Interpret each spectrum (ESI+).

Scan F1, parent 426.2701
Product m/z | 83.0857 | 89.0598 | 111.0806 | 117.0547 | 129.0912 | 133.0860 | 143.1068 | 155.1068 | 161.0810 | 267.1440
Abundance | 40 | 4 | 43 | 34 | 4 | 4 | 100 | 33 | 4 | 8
label | C6H11+ | - | C7H11O+ | C5H9O3+ | C7H13O2+ | C6H13O3+ | C8H15O2+ | C9H15O2+ | - | C11H23O7+
Assignment: C19H40NO9+; most likely C19H36O9 as [M+NH4]+. No structure assigned. RT = 8.2 min.
Ranked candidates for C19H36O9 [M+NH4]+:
- COC(=O)CCCCCCOCCOCCOCCOCCOCC(=O)OC (in silico) (0.11)
- other (0.89)

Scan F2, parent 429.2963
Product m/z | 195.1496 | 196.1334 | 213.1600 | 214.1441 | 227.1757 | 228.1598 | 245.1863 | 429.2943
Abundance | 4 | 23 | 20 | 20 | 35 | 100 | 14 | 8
label | C11H19N2O+ | C11H18NO2+ | C11H21N2O2+ | C11H20NO3+ | C12H23N2O2+ | C12H22NO3+ | C12H25N2O3+ | precursor
Assignment: C22H41N2O6+; most likely C22H40N2O6 as [M+H]+. No structure assigned. Likely class: Fatty Acyls. RT = 8.3 min

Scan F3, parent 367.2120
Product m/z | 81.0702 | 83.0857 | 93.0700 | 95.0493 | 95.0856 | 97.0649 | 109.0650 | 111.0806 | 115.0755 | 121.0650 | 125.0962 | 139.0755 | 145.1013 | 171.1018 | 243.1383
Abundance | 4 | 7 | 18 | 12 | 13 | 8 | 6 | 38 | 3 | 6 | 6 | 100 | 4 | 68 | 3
label | - | C6H11+ | C7H9+ | C6H7O+ | C7H11+ | C6H9O+ | C7H9O+ | C7H11O+ | - | C8H9O+ | C8H13O+ | C8H11O2+ | C11H13+ | C9H15O3+ | -
Assignment: The ion is C20H31O6+. RT = 8.6 min

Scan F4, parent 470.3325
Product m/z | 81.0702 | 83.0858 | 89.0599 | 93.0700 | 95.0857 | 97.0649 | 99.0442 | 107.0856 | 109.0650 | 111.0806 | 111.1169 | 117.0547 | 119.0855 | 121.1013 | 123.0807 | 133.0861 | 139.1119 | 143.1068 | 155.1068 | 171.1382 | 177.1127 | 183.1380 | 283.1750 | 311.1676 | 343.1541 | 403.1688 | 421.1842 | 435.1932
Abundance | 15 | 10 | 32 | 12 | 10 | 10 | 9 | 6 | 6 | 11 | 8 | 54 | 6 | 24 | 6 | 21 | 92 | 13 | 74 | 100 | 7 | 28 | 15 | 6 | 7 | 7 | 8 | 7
label | C6H9+ | C6H11+ | C4H9O2+ | C7H9+ | C7H11+ | C6H9O+ | C5H7O2+ | C8H11+ | C7H9O+ | C7H11O+ | C8H15+ | C5H9O3+ | C9H11+ | C9H13+ | C8H11O+ | C6H13O3+ | C9H15O+ | C8H15O2+ | C9H15O2+ | C10H19O2+ | C8H17O4+ | C11H19O2+ | C12H27O7+ | - | - | - | - | -
Assignment: C22H48NO9+; most likely C22H44O9 as [M+NH4]+. No structure assigned. RT = 8.6 min

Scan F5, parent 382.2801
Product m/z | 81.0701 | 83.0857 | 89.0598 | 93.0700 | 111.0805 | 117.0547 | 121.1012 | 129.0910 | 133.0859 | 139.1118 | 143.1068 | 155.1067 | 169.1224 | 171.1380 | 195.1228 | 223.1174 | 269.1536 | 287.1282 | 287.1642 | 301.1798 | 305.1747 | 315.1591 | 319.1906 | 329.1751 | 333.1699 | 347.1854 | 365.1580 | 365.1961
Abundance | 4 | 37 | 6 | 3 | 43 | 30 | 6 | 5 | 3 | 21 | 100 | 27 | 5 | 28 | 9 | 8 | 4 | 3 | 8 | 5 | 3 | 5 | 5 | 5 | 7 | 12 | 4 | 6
label | - | C6H11+ | C4H9O2+ | - | C7H11O+ | C5H9O3+ | C9H13+ | C7H13O2+ | - | C9H15O+ | C8H15O2+ | C9H15O2+ | C10H17O2+ | C10H19O2+ | C8H19O5+ | C9H19O6+ | - | - | - | - | - | - | - | - | - | - | - | -
Assignment: C18H40NO7+; most likely C18H36O7 as [M+NH4]+. No structure assigned. RT = 8.2 min

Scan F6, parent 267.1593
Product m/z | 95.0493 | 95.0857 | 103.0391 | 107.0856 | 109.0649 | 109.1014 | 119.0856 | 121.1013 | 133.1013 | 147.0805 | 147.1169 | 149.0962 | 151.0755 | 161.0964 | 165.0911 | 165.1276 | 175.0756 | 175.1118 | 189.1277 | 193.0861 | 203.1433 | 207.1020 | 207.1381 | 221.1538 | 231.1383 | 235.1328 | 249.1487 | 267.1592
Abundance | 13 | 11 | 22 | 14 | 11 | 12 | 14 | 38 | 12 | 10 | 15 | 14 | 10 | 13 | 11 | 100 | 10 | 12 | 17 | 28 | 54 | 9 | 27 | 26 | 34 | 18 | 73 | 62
label | - | C7H11+ | - | C8H11+ | C7H9O+ | C8H13+ | C9H11+ | C9H13+ | C10H13+ | C10H11O+ | C11H15+ | C10H13O+ | C9H11O2+ | C11H13O+ | C10H13O2+ | C11H17O+ | - | C12H15O+ loss of C3H8O3 | C13H17O+ loss of C2H6O3 | C11H13O3+ loss of C4H10O | C14H19O+ loss of CH2O2 + H2O | C12H15O3+ loss of C3H8O | C13H19O2+ loss of C2H4O2 | C14H21O2+ loss of CH2O2 | C15H19O2+ loss of 2 H2O | - | C15H21O3+ loss of H2O | precursor
Assignment: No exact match. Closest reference: parthenolide, C=C1C(=O)OC2C1CCC(C)=CCCC1(C)OC21 ([M+H]+ 249.1485), shifted by +18.0106 (+H2O). Ion formula C15H23O4+. The link is tentative. RT = 8.4 min

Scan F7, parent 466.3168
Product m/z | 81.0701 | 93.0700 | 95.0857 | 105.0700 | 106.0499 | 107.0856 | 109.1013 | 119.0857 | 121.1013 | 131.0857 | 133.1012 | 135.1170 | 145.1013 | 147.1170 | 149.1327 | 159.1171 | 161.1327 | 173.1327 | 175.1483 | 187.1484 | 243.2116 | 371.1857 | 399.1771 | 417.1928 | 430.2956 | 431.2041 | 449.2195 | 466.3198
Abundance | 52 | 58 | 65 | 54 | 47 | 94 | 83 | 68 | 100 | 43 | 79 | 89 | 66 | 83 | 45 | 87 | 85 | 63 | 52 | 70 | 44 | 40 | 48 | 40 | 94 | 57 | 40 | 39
label | C6H9+ | C7H9+ | C7H11+ | C8H9+ | C3H8NO3+ | C8H11+ | C8H13+ | C9H11+ | C9H13+ | C10H11+ | C10H13+ | C10H15+ | C11H13+ | C11H15+ | C11H17+ | C12H15+ | C12H17+ | C13H17+ | C13H19+ | C14H19+ | C18H27+ | - | - | - | C26H40NO4+ loss of 2 H2O | - | - | precursor
Assignment: The ion is C26H44NO6+. RT = 8.5 min

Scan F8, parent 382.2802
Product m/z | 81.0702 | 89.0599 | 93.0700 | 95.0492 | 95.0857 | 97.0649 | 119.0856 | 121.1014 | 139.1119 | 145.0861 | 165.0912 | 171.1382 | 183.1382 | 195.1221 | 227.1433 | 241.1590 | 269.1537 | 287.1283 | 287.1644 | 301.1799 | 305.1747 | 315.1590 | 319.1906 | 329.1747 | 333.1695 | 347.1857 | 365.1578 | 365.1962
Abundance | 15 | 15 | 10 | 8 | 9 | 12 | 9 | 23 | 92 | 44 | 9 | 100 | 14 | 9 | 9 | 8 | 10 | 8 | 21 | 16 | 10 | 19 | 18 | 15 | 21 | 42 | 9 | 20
label | C6H9+ | C4H9O2+ | C7H9+ | C6H7O+ | C7H11+ | C6H9O+ | C9H11+ | C9H13+ | C9H15O+ | C7H13O3+ | C10H13O2+ | C10H19O2+ | C11H19O2+ | C8H19O5+ | - | - | - | - | - | - | - | - | - | - | - | - | - | -
Assignment: C18H40NO7+; most likely C18H36O7 as [M+NH4]+. No structure assigned. RT = 8.5 min

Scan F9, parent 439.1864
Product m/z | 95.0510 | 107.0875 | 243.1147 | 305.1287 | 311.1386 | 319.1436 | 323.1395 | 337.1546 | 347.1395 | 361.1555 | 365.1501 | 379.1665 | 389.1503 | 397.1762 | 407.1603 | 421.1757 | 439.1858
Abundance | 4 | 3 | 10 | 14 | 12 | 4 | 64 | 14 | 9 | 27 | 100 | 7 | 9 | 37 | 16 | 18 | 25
label | - | - | - | C19H17N2O2+ | C18H19N2O3+ | C20H19N2O2+ | C19H19N2O3+ | C20H21N2O3+ | C21H19N2O3+ loss of C3H8O3 | C22H21N2O3+ loss of C2H6O3 | C21H21N2O4+ loss of C3H6O2 | C22H23N2O4+ loss of C2H4O2 | C23H21N2O4+ loss of CH6O2 | C22H25N2O5+ loss of C2H2O | C23H23N2O5+ loss of CH4O | C24H25N2O5+ loss of H2O | precursor
Assignment: C24H27N2O6+; most likely C24H26N2O6 as [M+H]+. No structure assigned. RT = 8.3 min

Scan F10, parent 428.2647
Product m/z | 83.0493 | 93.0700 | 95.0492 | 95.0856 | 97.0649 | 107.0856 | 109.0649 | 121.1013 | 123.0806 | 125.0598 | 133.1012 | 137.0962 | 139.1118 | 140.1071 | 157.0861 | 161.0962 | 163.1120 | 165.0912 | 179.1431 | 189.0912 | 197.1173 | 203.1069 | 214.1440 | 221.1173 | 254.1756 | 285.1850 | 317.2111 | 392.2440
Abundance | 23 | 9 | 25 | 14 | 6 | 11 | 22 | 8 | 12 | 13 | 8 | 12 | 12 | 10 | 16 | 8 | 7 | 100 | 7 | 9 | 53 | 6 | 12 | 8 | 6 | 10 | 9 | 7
label | C5H7O+ | C7H9+ | C6H7O+ | C7H11+ | C6H9O+ | C8H11+ | C7H9O+ | C9H13+ | C8H11O+ | C7H9O2+ | C10H13+ | C9H13O+ | C9H15O+ | C8H14NO+ | C8H13O3+ | C11H13O+ | C11H15O+ | C10H13O2+ | C12H19O+ | C12H13O2+ | C11H17O3+ | C13H15O2+ | C11H20NO3+ | C13H17O3+ | C14H24NO3+ | C19H25O2+ | C20H29O3+ | C22H34NO5+ loss of 2 H2O
Assignment: The ion is C22H38NO7+. RT = 8.3 min

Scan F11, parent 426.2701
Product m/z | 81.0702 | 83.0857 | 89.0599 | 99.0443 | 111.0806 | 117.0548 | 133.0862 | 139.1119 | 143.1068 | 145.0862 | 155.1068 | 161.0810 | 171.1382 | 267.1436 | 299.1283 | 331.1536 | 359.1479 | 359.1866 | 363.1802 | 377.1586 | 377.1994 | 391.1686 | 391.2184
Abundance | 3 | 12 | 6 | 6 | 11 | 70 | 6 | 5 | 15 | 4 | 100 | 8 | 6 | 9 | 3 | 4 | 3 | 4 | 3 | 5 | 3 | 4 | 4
label | - | C6H11+ | C4H9O2+ | C5H7O2+ | C7H11O+ | C5H9O3+ | C6H13O3+ | C9H15O+ | C8H15O2+ | C7H13O3+ | C9H15O2+ | C7H13O4+ | C10H19O2+ | C11H23O7+ | - | - | - | - | - | - | - | - | -
Assignment: C19H40NO9+; most likely C19H36O9 as [M+NH4]+. No structure assigned. RT = 8.6 min

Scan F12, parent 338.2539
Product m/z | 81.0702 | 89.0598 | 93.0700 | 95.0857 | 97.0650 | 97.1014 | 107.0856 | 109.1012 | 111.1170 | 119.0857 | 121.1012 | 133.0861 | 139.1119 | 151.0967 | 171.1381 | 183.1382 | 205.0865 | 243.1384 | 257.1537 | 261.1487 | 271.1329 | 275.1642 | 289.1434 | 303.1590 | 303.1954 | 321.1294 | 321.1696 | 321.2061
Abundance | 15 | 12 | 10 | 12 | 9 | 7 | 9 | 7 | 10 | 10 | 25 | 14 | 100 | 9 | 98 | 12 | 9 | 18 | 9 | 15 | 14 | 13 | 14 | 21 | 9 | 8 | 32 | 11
label | C6H9+ | C4H9O2+ | C7H9+ | C7H11+ | C6H9O+ | C7H13+ | C8H11+ | C8H13+ | C8H15+ | C9H11+ | C9H13+ | C6H13O3+ | C9H15O+ | C6H15O4+ | C10H19O2+ | C11H19O2+ | - | - | - | - | - | - | - | - | - | - | - | -
Assignment: C16H36NO6+; most likely C16H32O6 as [M+NH4]+. No structure assigned. RT = 8.4 min

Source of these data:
Source given for the study: Ocean Environmental Samples
Instrument: Q Exactive
Method: Q Exactive
Study: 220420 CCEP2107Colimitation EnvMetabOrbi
